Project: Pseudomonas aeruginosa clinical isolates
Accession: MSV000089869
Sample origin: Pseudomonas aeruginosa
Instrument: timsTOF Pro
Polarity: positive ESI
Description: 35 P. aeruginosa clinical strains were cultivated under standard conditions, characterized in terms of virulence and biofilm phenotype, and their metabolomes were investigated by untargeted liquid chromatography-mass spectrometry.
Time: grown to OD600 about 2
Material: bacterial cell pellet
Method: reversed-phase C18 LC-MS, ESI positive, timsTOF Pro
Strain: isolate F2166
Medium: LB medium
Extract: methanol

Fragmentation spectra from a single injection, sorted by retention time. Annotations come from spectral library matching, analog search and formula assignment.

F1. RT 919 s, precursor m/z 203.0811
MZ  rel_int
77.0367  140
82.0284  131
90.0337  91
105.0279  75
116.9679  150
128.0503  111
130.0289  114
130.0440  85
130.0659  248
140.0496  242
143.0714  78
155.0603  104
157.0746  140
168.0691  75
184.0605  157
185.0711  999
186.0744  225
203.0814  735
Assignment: Tentative: Vasicinone (C11H10N2O2, [M+H]+), O=c1c2ccccc2nc2n1CCC2O, or a close isomer.
Peaks: 82.0284 C4H4NO+; 90.0337 C6H4N+; 128.0503 C9H6N+; 130.0659 C9H8N+; 140.0496 C10H6N+; 155.0603 C10H7N2+; 185.0711 C11H9N2O+; 203.0814 C11H11N2O2+ precursor

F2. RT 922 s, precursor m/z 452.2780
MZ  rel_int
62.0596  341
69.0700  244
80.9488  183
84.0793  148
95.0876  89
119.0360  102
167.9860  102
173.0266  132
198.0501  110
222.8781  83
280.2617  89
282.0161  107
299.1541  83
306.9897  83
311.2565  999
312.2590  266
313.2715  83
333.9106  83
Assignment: Lipid: LPE 16:1 (C21H42NO7P, [M+H]+).
Peaks: 62.0596 C2H8NO+; 69.0700 C5H9+; 119.0360 C7H5NO+•

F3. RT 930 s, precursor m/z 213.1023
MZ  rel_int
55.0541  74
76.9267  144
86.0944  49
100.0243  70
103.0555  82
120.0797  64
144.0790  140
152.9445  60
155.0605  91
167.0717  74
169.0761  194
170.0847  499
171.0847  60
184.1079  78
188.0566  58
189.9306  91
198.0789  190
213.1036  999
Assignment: C13H13N2O+; most likely C13H12N2O as [M+H]+. No structure assigned.
Peaks: 55.0541 C4H7+; 155.0605 C10H7N2+; 169.0761 C11H9N2+; 170.0847 C11H10N2+•; 198.0789 C12H10N2O+•; 213.1036 C13H13N2O+ precursor
Possible structures for C13H12N2O [M+H]+ (probability): Harmine, COc1ccc2c(c1)[nH]c1c(C)nccc12, p=39%; 6-Methoxyharman, COc1ccc2[nH]c3c(C)nccc3c2c1, p=11%; 7-methoxy-4-methyl-9H-pyrido[2,3-b]indole, COc1ccc2c(c1)[nH]c1nccc(C)c12, p=4%; other, p=46%

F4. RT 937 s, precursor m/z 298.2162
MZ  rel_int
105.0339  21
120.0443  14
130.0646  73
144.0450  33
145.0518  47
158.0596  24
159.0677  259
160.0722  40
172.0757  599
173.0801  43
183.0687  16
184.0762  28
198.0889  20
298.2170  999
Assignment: C20H28NO+; most likely C20H27NO as [M+H]+. No structure assigned. Likely class: Quinolines and derivatives.
Peaks: 130.0646 C9H8N+; 144.0450 C9H6NO+; 159.0677 C10H9NO+•; 172.0757 C11H10NO+; 184.0762 C12H10NO+; 298.2170 C20H28NO+ precursor
Possible structures for C20H27NO [M+H]+ (probability): 2-[(Z)-undec-4-enyl]-1H-quinolin-4-one, CCCCCCC=CCCCc1cc(=O)c2ccccc2[nH]1, p=22%; other, p=78%

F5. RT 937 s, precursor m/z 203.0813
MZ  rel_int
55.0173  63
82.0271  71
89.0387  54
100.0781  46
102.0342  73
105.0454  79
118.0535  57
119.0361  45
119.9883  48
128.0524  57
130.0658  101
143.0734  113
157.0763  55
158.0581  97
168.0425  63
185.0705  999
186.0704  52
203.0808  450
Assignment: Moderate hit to Vasicinone, O=c1c2ccccc2nc2n1CCC2O; C11H10N2O2 as [M+H]+. The formula is firmer than the structure.
Peaks: 130.0658 C9H8N+; 157.0763 C10H9N2+; 185.0705 C11H9N2O+; 203.0808 C11H11N2O2+ precursor

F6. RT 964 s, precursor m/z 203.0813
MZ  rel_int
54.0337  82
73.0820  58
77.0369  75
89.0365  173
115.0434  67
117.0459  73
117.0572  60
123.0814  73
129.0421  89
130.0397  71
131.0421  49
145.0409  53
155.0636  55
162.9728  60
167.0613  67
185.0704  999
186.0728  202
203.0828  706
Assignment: C11H11N2O2+; most likely C11H10N2O2 as [M+H]+. No structure assigned.
Peaks: 54.0337 C3H4N+; 167.0613 C11H7N2+; 185.0704 C11H9N2O+; 203.0828 C11H11N2O2+ precursor
Possible structures for C11H10N2O2 [M+H]+ (probability): Vasicinone, O=c1c2ccccc2nc2n1CCC2O, p=39%; other, p=61%

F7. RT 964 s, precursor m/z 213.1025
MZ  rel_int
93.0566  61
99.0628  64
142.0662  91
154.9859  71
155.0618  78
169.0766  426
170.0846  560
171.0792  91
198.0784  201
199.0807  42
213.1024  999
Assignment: Putatively Harmine (C13H12N2O, [M+H]+): COc1ccc2c(c1)[nH]c1c(C)nccc12.
Peaks: 93.0566 C6H7N+•; 142.0662 C10H8N+; 169.0766 C11H9N2+; 170.0846 C11H10N2+•; 198.0784 C12H10N2O+•; 213.1024 C13H13N2O+ precursor

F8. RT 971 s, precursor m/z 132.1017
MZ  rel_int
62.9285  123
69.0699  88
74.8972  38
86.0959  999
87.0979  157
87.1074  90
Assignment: C6H14NO2+; most likely C6H13NO2 as [M+H]+. No structure assigned.
Peaks: 69.0699 C5H9+; 86.0959 C5H12N+
Possible structures for C6H13NO2 [M+H]+ (probability): Leucine, CC(C)CC(N)C(=O)O, p=20%; Isoleucine, CCC(C)C(N)C(=O)O, p=13%; other, p=67%

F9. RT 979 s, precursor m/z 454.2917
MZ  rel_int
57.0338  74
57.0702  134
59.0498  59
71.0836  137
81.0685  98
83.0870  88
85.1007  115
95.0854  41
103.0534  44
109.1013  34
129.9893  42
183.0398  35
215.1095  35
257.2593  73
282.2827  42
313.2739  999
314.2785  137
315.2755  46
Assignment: LPE 16:0, C21H44NO7P, [M+H]+; lysophosphatidylethanolamine by its class-specific fragments. Branching and the place of the chain on the backbone are not determined.
Peaks: 57.0338 C3H5O+; 57.0702 C4H9+; 59.0498 C3H7O+; 85.1007 C6H13+; 95.0854 C7H11+; 103.0534 C8H7+; 313.2739 C19H37O3+

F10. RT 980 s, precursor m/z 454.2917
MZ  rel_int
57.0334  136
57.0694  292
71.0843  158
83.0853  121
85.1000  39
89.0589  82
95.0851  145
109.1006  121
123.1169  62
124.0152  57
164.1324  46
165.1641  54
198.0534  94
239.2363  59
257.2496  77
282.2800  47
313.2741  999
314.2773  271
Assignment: Fragments are those of a lysophosphatidylethanolamine. Mass fits LPE 16:0, C21H44NO7P, as [M+H]+.
Peaks: 57.0334 C3H5O+; 57.0694 C4H9+; 83.0853 C6H11+; 89.0589 C4H9O2+; 95.0851 C7H11+; 109.1006 C8H13+; 123.1169 C9H15+; 124.0152 C2H7NO3P+; 165.1641 C12H21+; 198.0534 C5H13NO5P+; 239.2363 C16H31O+; 282.2800 C18H36NO+; 313.2741 C19H37O3+

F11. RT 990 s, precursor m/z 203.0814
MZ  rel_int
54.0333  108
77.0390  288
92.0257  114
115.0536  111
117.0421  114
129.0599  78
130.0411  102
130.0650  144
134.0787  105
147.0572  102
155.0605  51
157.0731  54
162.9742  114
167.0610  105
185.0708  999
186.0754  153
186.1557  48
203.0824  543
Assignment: [M+H]+ of C11H10N2O2: Vasicinone, O=c1c2ccccc2nc2n1CCC2O, or an isomer much like it.
Peaks: 54.0333 C3H4N+; 77.0390 C6H5+; 92.0257 C6H4O+•; 115.0536 C9H7+; 130.0411 C9H6O+•; 130.0650 C9H8N+; 155.0605 C10H7N2+; 167.0610 C11H7N2+; 185.0708 C11H9N2O+; 203.0824 C11H11N2O2+ precursor
Possible structures for C11H10N2O2 [M+H]+ (probability): Vasicinone, O=c1c2ccccc2nc2n1CCC2O, p=42%; other, p=58%

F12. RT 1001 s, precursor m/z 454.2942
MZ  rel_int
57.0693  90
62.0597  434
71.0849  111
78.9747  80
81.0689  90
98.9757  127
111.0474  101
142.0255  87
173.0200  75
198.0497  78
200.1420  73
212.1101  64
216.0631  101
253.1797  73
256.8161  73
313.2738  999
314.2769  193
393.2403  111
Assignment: LPE 16:0, C21H44NO7P, [M+H]+; lysophosphatidylethanolamine by its class-specific fragments.
Peaks: 57.0693 C4H9+; 62.0597 C2H8NO+; 71.0849 C5H11+; 216.0631 C5H15NO6P+; 313.2738 C19H37O3+; 393.2403 C19H38O6P+

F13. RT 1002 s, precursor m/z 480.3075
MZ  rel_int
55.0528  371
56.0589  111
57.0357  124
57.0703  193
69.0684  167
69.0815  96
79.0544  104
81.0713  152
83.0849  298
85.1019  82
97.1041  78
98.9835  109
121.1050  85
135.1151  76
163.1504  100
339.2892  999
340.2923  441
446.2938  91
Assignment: Fragments are those of a lysophosphatidylethanolamine. Mass fits LPE 18:1, C23H46NO7P, as [M+H]+.
Peaks: 57.0703 C4H9+; 79.0544 C6H7+; 83.0849 C6H11+; 85.1019 C6H13+; 98.9835 H4O4P+; 339.2892 C21H39O3+

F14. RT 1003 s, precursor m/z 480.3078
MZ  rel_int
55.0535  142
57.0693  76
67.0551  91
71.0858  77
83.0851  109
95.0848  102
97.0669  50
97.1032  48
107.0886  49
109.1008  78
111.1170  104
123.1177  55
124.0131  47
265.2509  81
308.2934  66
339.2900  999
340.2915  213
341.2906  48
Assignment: Fragments are those of a lysophosphatidylethanolamine. Mass fits LPE 18:1, C23H46NO7P, as [M+H]+. Double-bond position and branching are not determined.
Peaks: 55.0535 C4H7+; 57.0693 C4H9+; 67.0551 C5H7+; 71.0858 C5H11+; 83.0851 C6H11+; 95.0848 C7H11+; 109.1008 C8H13+; 111.1170 C8H15+; 123.1177 C9H15+; 339.2900 C21H39O3+

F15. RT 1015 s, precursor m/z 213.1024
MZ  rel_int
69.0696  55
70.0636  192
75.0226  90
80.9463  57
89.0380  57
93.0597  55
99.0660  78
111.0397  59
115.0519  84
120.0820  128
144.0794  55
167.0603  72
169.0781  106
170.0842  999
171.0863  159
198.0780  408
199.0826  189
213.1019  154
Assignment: C13H13N2O+; most likely C13H12N2O as [M+H]+. No structure assigned.
Peaks: 69.0696 C5H9+; 89.0380 C7H5+; 167.0603 C11H7N2+; 170.0842 C11H10N2+•; 198.0780 C12H10N2O+•; 213.1019 C13H13N2O+ precursor
Possible structures for C13H12N2O [M+H]+ (probability): Harmine, COc1ccc2c(c1)[nH]c1c(C)nccc12, p=26%; 6-Methoxyharman, COc1ccc2[nH]c3c(C)nccc3c2c1, p=11%; 7-methoxy-1-methyl-2H-pyrido[3,4-b]indole, COc1ccc2c3cc[nH]c(C)c-3nc2c1, p=10%; other, p=53%

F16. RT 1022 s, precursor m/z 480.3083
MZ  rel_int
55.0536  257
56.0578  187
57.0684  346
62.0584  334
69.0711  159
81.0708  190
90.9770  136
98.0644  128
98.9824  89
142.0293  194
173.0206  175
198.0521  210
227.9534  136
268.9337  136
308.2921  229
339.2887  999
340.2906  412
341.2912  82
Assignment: lysophosphatidylethanolamine; LPE 18:1; C23H46NO7P; [M+H]+.
Peaks: 55.0536 C4H7+; 81.0708 C6H9+; 173.0206 C3H10O6P+; 198.0521 C5H13NO5P+; 339.2887 C21H39O3+

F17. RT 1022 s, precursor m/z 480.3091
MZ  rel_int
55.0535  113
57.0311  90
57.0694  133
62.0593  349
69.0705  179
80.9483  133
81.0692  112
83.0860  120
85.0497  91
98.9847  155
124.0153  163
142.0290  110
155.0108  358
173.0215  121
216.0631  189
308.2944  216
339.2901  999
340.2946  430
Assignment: [M+H]+ of LPE 18:1, C23H46NO7P (rule-based lipid annotation). The chain is known only by its carbons and double bonds.
Peaks: 55.0535 C4H7+; 57.0694 C4H9+; 62.0593 C2H8NO+; 69.0705 C5H9+; 81.0692 C6H9+; 83.0860 C6H11+; 98.9847 H4O4P+; 124.0153 C2H7NO3P+; 155.0108 C3H8O5P+; 173.0215 C3H10O6P+; 216.0631 C5H15NO6P+; 308.2944 C20H38NO+; 339.2901 C21H39O3+

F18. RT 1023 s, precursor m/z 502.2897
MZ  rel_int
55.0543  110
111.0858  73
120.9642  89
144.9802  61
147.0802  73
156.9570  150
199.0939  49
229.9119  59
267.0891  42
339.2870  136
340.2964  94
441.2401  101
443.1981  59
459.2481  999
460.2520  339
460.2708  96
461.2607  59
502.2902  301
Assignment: C23H46NNaO7P+; most likely C23H46NO7P as [M+Na]+. No structure assigned.
Peaks: 55.0543 C4H7+; 147.0802 C10H11O+; 199.0939 C8H16NaO4+; 339.2870 C19H40NaO3+; 441.2401 C21H39NaO6P+; 459.2481 C21H41NaO7P+; 502.2902 C23H46NNaO7P+ precursor

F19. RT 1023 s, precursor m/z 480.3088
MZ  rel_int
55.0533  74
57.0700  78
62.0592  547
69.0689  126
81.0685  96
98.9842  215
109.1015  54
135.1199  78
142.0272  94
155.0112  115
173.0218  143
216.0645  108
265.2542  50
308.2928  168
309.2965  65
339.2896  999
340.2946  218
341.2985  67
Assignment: Lipid: LPE 18:1 (C23H46NO7P, [M+H]+).
Peaks: 55.0533 C4H7+; 57.0700 C4H9+; 62.0592 C2H8NO+; 98.9842 H4O4P+; 109.1015 C8H13+; 142.0272 C2H9NO4P+; 155.0112 C3H8O5P+; 173.0218 C3H10O6P+; 339.2896 C21H39O3+

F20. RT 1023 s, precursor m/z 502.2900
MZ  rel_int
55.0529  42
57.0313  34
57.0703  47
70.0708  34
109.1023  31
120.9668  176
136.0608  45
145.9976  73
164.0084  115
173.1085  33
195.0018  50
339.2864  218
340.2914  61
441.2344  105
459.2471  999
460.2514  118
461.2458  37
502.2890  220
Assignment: C23H46NNaO7P+; most likely C23H46NO7P as [M+Na]+. No structure assigned.
Peaks: 57.0703 C4H9+; 136.0608 C4H10NO4+; 145.9976 C2H6NNaO3P+; 164.0084 C2H8NNaO4P+; 339.2864 C19H40NaO3+; 459.2471 C21H41NaO7P+; 502.2890 C23H46NNaO7P+ precursor

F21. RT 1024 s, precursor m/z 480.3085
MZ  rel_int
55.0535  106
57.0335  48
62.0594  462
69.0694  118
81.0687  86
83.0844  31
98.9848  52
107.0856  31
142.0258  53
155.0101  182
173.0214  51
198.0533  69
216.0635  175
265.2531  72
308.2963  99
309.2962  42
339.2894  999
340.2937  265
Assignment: Fragments are those of a lysophosphatidylethanolamine. Mass fits LPE 18:1, C23H46NO7P, as [M+H]+.
Peaks: 55.0535 C4H7+; 57.0335 C3H5O+; 62.0594 C2H8NO+; 69.0694 C5H9+; 98.9848 H4O4P+; 142.0258 C2H9NO4P+; 155.0101 C3H8O5P+; 173.0214 C3H10O6P+; 198.0533 C5H13NO5P+; 216.0635 C5H15NO6P+; 265.2531 C18H33O+; 308.2963 C20H38NO+; 339.2894 C21H39O3+

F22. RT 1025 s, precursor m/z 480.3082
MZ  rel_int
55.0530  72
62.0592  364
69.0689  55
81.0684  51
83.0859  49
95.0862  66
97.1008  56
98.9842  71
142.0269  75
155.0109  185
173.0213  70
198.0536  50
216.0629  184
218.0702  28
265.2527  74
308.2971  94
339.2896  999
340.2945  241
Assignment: lysophosphatidylethanolamine; LPE 18:1; C23H46NO7P; [M+H]+.
Peaks: 62.0592 C2H8NO+; 69.0689 C5H9+; 83.0859 C6H11+; 95.0862 C7H11+; 97.1008 C7H13+; 98.9842 H4O4P+; 142.0269 C2H9NO4P+; 155.0109 C3H8O5P+; 173.0213 C3H10O6P+; 198.0536 C5H13NO5P+; 216.0629 C5H15NO6P+; 265.2527 C18H33O+; 339.2896 C21H39O3+

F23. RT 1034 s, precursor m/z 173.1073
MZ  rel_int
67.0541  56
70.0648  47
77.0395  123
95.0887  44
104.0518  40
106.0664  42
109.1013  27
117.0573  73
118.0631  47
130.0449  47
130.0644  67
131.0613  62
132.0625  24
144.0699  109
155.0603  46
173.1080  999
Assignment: Ion formula C11H13N2+; adduct and structure open.
Peaks: 67.0541 C5H7+; 70.0648 C4H8N+; 77.0395 C6H5+; 117.0573 C8H7N+•; 130.0644 C9H8N+; 131.0613 C8H7N2+; 173.1080 C11H13N2+ precursor

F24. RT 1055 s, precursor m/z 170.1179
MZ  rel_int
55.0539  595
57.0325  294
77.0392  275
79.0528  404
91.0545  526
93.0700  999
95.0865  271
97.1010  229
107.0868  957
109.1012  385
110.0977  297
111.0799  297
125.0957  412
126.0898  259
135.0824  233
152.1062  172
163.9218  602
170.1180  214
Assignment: Ion formula C9H16NO2+; adduct and structure open.
Peaks: 55.0539 C4H7+; 77.0392 C6H5+; 91.0545 C7H7+; 93.0700 C7H9+; 95.0865 C7H11+; 97.1010 C7H13+; 109.1012 C8H13+; 111.0799 C7H11O+; 125.0957 C8H13O+; 152.1062 C9H14NO+; 170.1180 C9H16NO2+ precursor
Possible structures (probability): 8-amino-7-oxononanoic acid, CC(N)C(=O)CCCCCC(=O)O as [M+H-H2O]+, p=14%; 4-(aminomethyl)-1-methylcyclohex-3-ene-1-carboxylic acid, CC1(C(=O)O)CC=C(CN)CC1 as [M+H]+, p=3%; other, p=83%

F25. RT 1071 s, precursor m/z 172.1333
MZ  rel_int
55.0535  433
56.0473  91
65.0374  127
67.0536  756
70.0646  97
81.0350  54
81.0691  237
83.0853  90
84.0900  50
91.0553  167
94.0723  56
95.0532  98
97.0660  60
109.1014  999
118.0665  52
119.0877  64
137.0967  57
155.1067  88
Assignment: Ion formula C9H18NO2+; adduct and structure open.
Peaks: 55.0535 C4H7+; 67.0536 C5H7+; 81.0691 C6H9+; 83.0853 C6H11+; 91.0553 C7H7+; 109.1014 C8H13+; 137.0967 C9H13O+; 155.1067 C9H15O2+

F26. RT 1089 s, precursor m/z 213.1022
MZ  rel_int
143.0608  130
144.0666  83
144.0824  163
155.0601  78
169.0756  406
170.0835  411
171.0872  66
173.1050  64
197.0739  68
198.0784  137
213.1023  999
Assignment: Level 2: Harmine | C13H12N2O | [M+H]+ | COc1ccc2c(c1)[nH]c1c(C)nccc12.
Peaks: 143.0608 C9H7N2+; 155.0601 C10H7N2+; 169.0756 C11H9N2+; 170.0835 C11H10N2+•; 198.0784 C12H10N2O+•; 213.1023 C13H13N2O+ precursor

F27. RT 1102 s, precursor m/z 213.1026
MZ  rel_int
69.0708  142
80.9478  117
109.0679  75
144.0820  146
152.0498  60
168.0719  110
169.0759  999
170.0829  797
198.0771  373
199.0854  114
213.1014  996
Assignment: [M+H]+, C13H12N2O, COc1ccc2c(c1)[nH]c1c(C)nccc12, Harmine [level 2].
Peaks: 169.0759 C11H9N2+; 213.1014 C13H13N2O+ precursor

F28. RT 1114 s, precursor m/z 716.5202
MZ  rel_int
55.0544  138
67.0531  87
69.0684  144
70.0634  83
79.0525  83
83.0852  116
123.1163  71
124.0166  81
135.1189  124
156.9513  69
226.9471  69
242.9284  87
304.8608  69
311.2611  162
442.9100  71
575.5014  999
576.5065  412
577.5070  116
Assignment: Lipid: PE 34:2 (C39H74NO8P, [M+H]+).
Peaks: 55.0544 C4H7+; 83.0852 C6H11+; 123.1163 C9H15+; 124.0166 C2H7NO3P+; 311.2611 C22H33N+•; 575.5014 C37H67O4+

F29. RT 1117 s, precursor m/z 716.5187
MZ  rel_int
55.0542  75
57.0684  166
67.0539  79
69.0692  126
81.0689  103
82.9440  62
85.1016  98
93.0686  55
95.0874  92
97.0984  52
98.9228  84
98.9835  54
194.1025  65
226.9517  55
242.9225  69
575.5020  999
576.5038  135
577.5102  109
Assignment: [M+H]+ of PE 34:2, C39H74NO8P (rule-based lipid annotation).
Peaks: 55.0542 C4H7+; 67.0539 C5H7+; 69.0692 C5H9+; 85.1016 C6H13+; 98.9835 H4O4P+; 194.1025 C7H16NO5+; 575.5020 C37H67O4+
